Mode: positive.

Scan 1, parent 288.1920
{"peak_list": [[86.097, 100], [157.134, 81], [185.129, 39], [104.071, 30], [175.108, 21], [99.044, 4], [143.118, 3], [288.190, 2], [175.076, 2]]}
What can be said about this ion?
Likely formula C13H25N3O4 ([M+H]+, ion C13H26N3O4+). Observed at 167 s.
Peaks:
288.190 = precursor
185.129 = C9H17N2O2+
175.108 = C7H15N2O3+
157.134 = C8H17N2O+
104.071 = C4H10NO2+
86.097 = C5H12N+

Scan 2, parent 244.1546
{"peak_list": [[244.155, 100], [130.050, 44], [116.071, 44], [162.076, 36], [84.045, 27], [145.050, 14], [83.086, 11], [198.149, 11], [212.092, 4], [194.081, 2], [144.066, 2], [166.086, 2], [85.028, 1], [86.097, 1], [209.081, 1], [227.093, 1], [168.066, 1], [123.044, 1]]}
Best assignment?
Composition C12H22NO4+; not identified further. Observed at 167 s.
Peaks:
244.155 = precursor
198.149 = C11H20NO2+ loss of CH2O2
162.076 = C6H12NO4+ loss of C6H10
145.050 = C6H9O4+ loss of C6H13N
144.066 = C6H10NO3+
130.050 = C5H8NO3+
116.071 = C5H10NO2+
84.045 = C4H6NO+
83.086 = C6H11+

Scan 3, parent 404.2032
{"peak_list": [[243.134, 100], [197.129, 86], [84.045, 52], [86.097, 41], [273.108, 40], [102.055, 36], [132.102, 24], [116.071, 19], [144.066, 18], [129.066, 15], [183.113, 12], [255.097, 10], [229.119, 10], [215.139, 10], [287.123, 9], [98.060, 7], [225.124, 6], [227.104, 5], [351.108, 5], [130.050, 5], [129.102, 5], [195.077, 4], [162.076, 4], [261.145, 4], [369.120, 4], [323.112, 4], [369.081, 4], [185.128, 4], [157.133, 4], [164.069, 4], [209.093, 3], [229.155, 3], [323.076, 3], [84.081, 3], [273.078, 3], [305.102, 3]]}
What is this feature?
Likely formula C17H29N3O8 ([M+H]+, ion C17H30N3O8+). Observed at 168 s.
Peaks:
273.108 = C11H17N2O6+
261.145 = C11H21N2O5+
255.097 = C11H15N2O5+
243.134 = C11H19N2O4+
229.119 = C10H17N2O4+
227.104 = C10H15N2O4+
225.124 = C11H17N2O3+
215.139 = C10H19N2O3+
197.129 = C10H17N2O2+
195.077 = C9H11N2O3+
183.113 = C9H15N2O2+
162.076 = C6H12NO4+
144.066 = C6H10NO3+
132.102 = C6H14NO2+
130.050 = C5H8NO3+
129.102 = C6H13N2O+
129.066 = C5H9N2O2+
116.071 = C5H10NO2+
102.055 = C4H8NO2+
98.060 = C5H8NO+
86.097 = C5H12N+
84.045 = C4H6NO+

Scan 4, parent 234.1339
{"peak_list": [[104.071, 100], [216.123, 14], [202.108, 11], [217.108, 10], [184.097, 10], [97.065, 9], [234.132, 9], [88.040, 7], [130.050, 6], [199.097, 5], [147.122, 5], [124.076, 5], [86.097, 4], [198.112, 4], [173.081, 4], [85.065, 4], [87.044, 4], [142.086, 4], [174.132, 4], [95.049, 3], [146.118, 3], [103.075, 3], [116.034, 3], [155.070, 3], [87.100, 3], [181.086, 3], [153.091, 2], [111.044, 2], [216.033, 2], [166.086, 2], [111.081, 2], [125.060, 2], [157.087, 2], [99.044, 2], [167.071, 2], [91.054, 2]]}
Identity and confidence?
Likely formula C10H19NO5 ([M+H]+, ion C10H20NO5+). Observed at 170 s.
Peaks:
234.132 = precursor
217.108 = C10H17O5+ loss of NH3
216.123 = C10H18NO4+ loss of H2O
202.108 = C9H16NO4+ loss of CH4O
199.097 = C10H15O4+ loss of H2O + NH3
198.112 = C10H16NO3+ loss of 2 H2O
184.097 = C9H14NO3+ loss of CH6O2
173.081 = C8H13O4+ loss of C2H7NO
130.050 = C5H8NO3+
124.076 = C7H10NO+
104.071 = C4H10NO2+
97.065 = C6H9O+
88.040 = C3H6NO2+
86.097 = C5H12N+
Chance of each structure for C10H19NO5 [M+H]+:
Methyl pantothenate, COC(=O)CCNC(=O)C(O)C(C)(C)CO, p=43%
none of these, p=57%

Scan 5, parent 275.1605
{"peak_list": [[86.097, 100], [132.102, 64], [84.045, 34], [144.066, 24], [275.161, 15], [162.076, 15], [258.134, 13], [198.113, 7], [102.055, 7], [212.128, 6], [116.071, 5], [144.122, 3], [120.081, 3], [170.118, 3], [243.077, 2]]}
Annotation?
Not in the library, but it fragments like gamma-Glutamylleucine (CC(C)CC(NC(=O)CCC(N)C(=O)O)C(=O)O) offset by +14.0157 = +CH2. Ion C12H23N2O5+, neutral C12H22N2O5. Reads as one more CH2 (methylated form or homolog). The link is tentative. Observed at 171 s.
Peaks:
275.161 = precursor
258.134 = C12H20NO5+ loss of NH3
212.128 = C11H18NO3+ loss of CH5NO2
198.113 = C10H16NO3+ loss of C2H7NO2
170.118 = C9H16NO2+
144.066 = C6H10NO3+
132.102 = C6H14NO2+
116.071 = C5H10NO2+
102.055 = C4H8NO2+
86.097 = C5H12N+
84.045 = C4H6NO+

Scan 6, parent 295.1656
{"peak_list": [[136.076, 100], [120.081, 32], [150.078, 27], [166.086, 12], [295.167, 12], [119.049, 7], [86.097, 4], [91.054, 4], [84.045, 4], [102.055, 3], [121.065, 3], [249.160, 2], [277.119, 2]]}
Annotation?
C15H22N2O4, [M+H]+: H-Tyr-Leu-OH or an isomer (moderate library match). CC(C)CC(NC(=O)C(N)Cc1ccc(O)cc1)C(=O)O. Observed at 172 s.
Peaks:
295.167 = precursor
249.160 = C14H21N2O2+ loss of CH2O2
166.086 = C9H12NO2+
136.076 = C8H10NO+
121.065 = C8H9O+
120.081 = C8H10N+
119.049 = C8H7O+
91.054 = C7H7+
86.097 = C5H12N+
84.045 = C4H6NO+

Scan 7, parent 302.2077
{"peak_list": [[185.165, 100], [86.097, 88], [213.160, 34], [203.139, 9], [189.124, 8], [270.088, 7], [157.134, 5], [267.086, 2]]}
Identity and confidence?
Likely formula C14H27N3O4 ([M+H]+, ion C14H28N3O4+). Observed at 172 s.
Peaks:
213.160 = C11H21N2O2+ loss of C3H7NO2
203.139 = C9H19N2O3+ loss of C5H9NO
189.124 = C8H17N2O3+
185.165 = C10H21N2O+
157.134 = C8H17N2O+
86.097 = C5H12N+

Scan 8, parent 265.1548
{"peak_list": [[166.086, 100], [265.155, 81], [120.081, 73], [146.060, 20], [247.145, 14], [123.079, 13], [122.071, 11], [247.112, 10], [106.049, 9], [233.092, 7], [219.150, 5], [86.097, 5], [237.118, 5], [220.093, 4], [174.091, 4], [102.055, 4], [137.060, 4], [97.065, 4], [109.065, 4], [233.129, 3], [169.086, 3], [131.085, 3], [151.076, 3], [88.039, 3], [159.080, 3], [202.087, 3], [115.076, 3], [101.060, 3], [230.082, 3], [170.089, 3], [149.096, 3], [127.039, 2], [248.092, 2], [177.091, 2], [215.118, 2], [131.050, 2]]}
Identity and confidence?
Composition C14H21N2O3+; not identified further. Likely class: Carboxylic acids and derivatives. Observed at 175 s.
Peaks:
265.155 = precursor
247.145 = C14H19N2O2+ loss of H2O
219.150 = C13H19N2O+ loss of CH2O2
174.091 = C11H12NO+ loss of C3H9NO2
166.086 = C9H12NO2+ loss of C5H9NO
146.060 = C9H8NO+
120.081 = C8H10N+
102.055 = C4H8NO2+
86.097 = C5H12N+

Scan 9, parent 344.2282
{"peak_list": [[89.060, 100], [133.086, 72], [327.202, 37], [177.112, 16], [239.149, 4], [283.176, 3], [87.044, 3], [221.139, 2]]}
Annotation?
heptaethylene glycol, OCCOCCOCCOCCOCCOCCOCCO; C14H30O8, [M+NH4]+. No standard was run. Likely class: Organooxygen compounds. Observed at 176 s.
Peaks:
327.202 = C14H31O8+ loss of NH3
177.112 = C8H17O4+ from *CCOCCOCCOCCO
89.060 = C4H9O2+ from *CCOCCO
Chance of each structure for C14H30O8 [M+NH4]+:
heptaethylene glycol, OCCOCCOCCOCCOCCOCCOCCO, p=96%
none of these, p=4%

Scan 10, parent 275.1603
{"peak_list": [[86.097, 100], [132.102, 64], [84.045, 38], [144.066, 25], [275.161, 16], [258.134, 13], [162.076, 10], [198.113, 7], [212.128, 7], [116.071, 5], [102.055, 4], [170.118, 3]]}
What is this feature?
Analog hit: gamma-Glutamylleucine | CC(C)CC(NC(=O)CCC(N)C(=O)O)C(=O)O | [M+H]+ | delta +14.0157 | +CH2. Likely C12H22N2O5, observed as [M+H]+. Suggests one more CH2 (methylated form or homolog). Observed at 177 s.
Peaks:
275.161 = precursor
258.134 = C12H20NO5+ loss of NH3
212.128 = C11H18NO3+ loss of CH5NO2
198.113 = C10H16NO3+ loss of C2H7NO2
170.118 = C9H16NO2+
144.066 = C6H10NO3+
132.102 = C6H14NO2+
116.071 = C5H10NO2+
102.055 = C4H8NO2+
86.097 = C5H12N+
84.045 = C4H6NO+

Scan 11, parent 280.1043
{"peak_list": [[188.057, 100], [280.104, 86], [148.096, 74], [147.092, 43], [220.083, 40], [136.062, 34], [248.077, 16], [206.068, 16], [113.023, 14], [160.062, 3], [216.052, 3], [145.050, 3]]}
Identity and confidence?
Likely formula C11H13N5O4 ([M+H]+, ion C11H14N5O4+). Likely class: Carboxylic acids and derivatives. Observed at 177 s.
Peaks:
280.104 = precursor
248.077 = C10H10N5O3+ loss of CH4O
220.083 = C9H10N5O2+ loss of C2H4O2
206.068 = C8H8N5O2+ loss of C3H6O2
188.057 = C8H6N5O+ loss of C3H8O3
147.092 = C9H11N2+
136.062 = C5H6N5+
113.023 = C5H5O3+
Chance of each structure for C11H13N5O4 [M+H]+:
COC(=O)CC(Nc1ncnc2nc[nH]c12)C(=O)OC (in silico), p=17%
none of these, p=83%

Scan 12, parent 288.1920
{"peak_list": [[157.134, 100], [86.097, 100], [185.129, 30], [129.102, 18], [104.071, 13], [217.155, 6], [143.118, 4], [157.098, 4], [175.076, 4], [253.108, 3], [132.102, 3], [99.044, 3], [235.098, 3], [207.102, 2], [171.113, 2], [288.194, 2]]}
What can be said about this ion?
Likely formula C13H25N3O4 ([M+H]+, ion C13H26N3O4+). Observed at 179 s.
Peaks:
288.194 = precursor
217.155 = C10H21N2O3+ loss of C3H5NO
185.129 = C9H17N2O2+
157.134 = C8H17N2O+
143.118 = C7H15N2O+
129.102 = C6H13N2O+
104.071 = C4H10NO2+
86.097 = C5H12N+

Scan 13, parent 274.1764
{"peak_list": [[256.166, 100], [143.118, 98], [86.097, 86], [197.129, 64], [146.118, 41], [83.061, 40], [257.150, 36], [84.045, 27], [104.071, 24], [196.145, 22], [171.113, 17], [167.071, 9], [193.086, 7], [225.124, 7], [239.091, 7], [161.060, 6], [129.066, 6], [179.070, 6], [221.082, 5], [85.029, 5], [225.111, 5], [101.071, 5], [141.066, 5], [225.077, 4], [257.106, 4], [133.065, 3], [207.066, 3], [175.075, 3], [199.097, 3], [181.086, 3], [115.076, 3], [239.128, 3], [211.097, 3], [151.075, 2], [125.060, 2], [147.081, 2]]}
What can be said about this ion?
Likely formula C12H23N3O4 ([M+H]+, ion C12H24N3O4+). Likely class: Carboxylic acids and derivatives. Observed at 179 s.
Peaks:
257.150 = C12H21N2O4+ loss of NH3
256.166 = C12H22N3O3+ loss of H2O
225.124 = C11H17N2O3+ loss of CH7NO
197.129 = C10H17N2O2+ loss of C2H7NO2
196.145 = C10H18N3O+ loss of C2H6O3
171.113 = C8H15N2O2+
167.071 = C9H11O3+
146.118 = C7H16NO2+
143.118 = C7H15N2O+
141.066 = C6H9N2O2+
129.066 = C5H9N2O2+
104.071 = C4H10NO2+
101.071 = C4H9N2O+
86.097 = C5H12N+
85.029 = C4H5O2+
84.045 = C4H6NO+
83.061 = C4H7N2+
Chance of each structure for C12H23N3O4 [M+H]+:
COC(=O)C(CC(C)C)NC(=O)C(N)CCC(N)=O (in silico), p=18%
none of these, p=82%

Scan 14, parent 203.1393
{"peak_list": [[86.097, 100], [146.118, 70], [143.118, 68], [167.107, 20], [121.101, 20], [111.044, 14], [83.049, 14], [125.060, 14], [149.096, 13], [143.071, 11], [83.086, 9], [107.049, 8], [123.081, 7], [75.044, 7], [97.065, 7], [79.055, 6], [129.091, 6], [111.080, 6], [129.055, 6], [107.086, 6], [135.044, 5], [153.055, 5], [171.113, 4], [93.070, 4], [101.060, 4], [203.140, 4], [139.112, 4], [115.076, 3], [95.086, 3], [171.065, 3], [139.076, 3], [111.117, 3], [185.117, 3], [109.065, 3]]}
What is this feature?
Likely formula C9H18N2O3 ([M+H]+, ion C9H19N2O3+). Observed at 180 s.
Peaks:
203.140 = precursor
171.113 = C8H15N2O2+ loss of CH4O
146.118 = C7H16NO2+ loss of C2H3NO
143.118 = C7H15N2O+ loss of C2H4O2
143.071 = C7H11O3+ loss of C2H8N2
129.091 = C7H13O2+ loss of C2H6N2O
129.055 = C6H9O3+ loss of C3H10N2
125.060 = C7H9O2+ loss of C2H10N2O
111.080 = C7H11O+ loss of C2H8N2O2
111.044 = C6H7O2+ loss of C3H12N2O
107.086 = C8H11+ loss of CH8N2O3
107.049 = C7H7O+ loss of C2H12N2O2
97.065 = C6H9O+
93.070 = C7H9+
86.097 = C5H12N+
83.086 = C6H11+
83.049 = C5H7O+
79.055 = C6H7+
75.044 = C3H7O2+
Chance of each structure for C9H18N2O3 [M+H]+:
methyl (2S)-2-[(2-aminoacetyl)amino]-4-methylpentanoate, COC(=O)C(CC(C)C)NC(=O)CN, p=19%
methyl (2S,3S)-2-[(2-aminoacetyl)amino]-3-methylpentanoate, CCC(C)C(NC(=O)CN)C(=O)OC, p=11%
none of these, p=70%

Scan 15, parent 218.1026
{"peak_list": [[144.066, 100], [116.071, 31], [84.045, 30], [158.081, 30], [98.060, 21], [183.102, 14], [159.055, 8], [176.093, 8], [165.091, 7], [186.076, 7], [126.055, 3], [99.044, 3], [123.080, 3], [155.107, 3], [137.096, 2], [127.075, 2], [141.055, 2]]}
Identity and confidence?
Likely formula C9H15NO5 ([M+H]+, ion C9H16NO5+). Observed at 181 s.
Peaks:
186.076 = C8H12NO4+ loss of CH4O
158.081 = C7H12NO3+ loss of C2H4O2
144.066 = C6H10NO3+ loss of C3H6O2
116.071 = C5H10NO2+
98.060 = C5H8NO+
84.045 = C4H6NO+
Chance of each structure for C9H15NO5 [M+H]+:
dimethyl (2S)-2-acetamidopentanedioate, COC(=O)CCC(NC(C)=O)C(=O)OC, p=17%
2-(propanoylamino)hexanedioic acid, CCC(=O)NC(CCCC(=O)O)C(=O)O (in silico), p=5%
none of these, p=78%

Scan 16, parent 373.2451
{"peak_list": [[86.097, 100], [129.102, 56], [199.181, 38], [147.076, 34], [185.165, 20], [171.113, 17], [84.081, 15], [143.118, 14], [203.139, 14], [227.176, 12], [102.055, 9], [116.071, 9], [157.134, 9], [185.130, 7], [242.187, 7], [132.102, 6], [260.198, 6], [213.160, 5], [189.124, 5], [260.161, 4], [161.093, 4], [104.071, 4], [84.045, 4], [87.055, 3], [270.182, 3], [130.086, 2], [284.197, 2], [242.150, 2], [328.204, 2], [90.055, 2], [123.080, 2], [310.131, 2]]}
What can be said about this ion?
Likely formula C17H32N4O5 ([M+H]+, ion C17H33N4O5+). Observed at 181 s.
Peaks:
260.198 = C12H26N3O3+
260.161 = C11H22N3O4+
242.187 = C12H24N3O2+
227.176 = C12H23N2O2+
213.160 = C11H21N2O2+
203.139 = C9H19N2O3+
199.181 = C11H23N2O+
189.124 = C8H17N2O3+
185.165 = C10H21N2O+
185.130 = C9H17N2O2+
171.113 = C8H15N2O2+
161.093 = C6H13N2O3+
157.134 = C8H17N2O+
147.076 = C5H11N2O3+
143.118 = C7H15N2O+
132.102 = C6H14NO2+
129.102 = C6H13N2O+
116.071 = C5H10NO2+
102.055 = C4H8NO2+
86.097 = C5H12N+
84.081 = C5H10N+

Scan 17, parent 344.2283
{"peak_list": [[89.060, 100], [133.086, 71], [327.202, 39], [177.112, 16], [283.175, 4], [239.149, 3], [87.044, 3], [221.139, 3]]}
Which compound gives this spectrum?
heptaethylene glycol, OCCOCCOCCOCCOCCOCCOCCO; C14H30O8, [M+NH4]+. No standard was run. Observed at 182 s.
Peaks:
327.202 = C14H31O8+ loss of NH3
177.112 = C8H17O4+ from *CCOCCOCCOCCO
89.060 = C4H9O2+ from *CCOCCO
Chance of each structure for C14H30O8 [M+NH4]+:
heptaethylene glycol, OCCOCCOCCOCCOCCOCCOCCO, p=96%
none of these, p=4%

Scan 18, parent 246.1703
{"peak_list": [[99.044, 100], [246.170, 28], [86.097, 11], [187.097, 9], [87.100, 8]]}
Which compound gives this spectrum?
Composition C12H24NO4+; not identified further. Likely class: Fatty Acyls. Observed at 186 s.
Peaks:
246.170 = precursor
187.097 = C9H15O4+ loss of C3H9N
99.044 = C5H7O2+
86.097 = C5H12N+

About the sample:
Organism: Pseudo-nitzschia cuspidata
Instrument: Q Exactive
Method: Q Exactive
Treatment: jasmonic acid
Study: 220420 PcuspJA EnvMetabOrbi
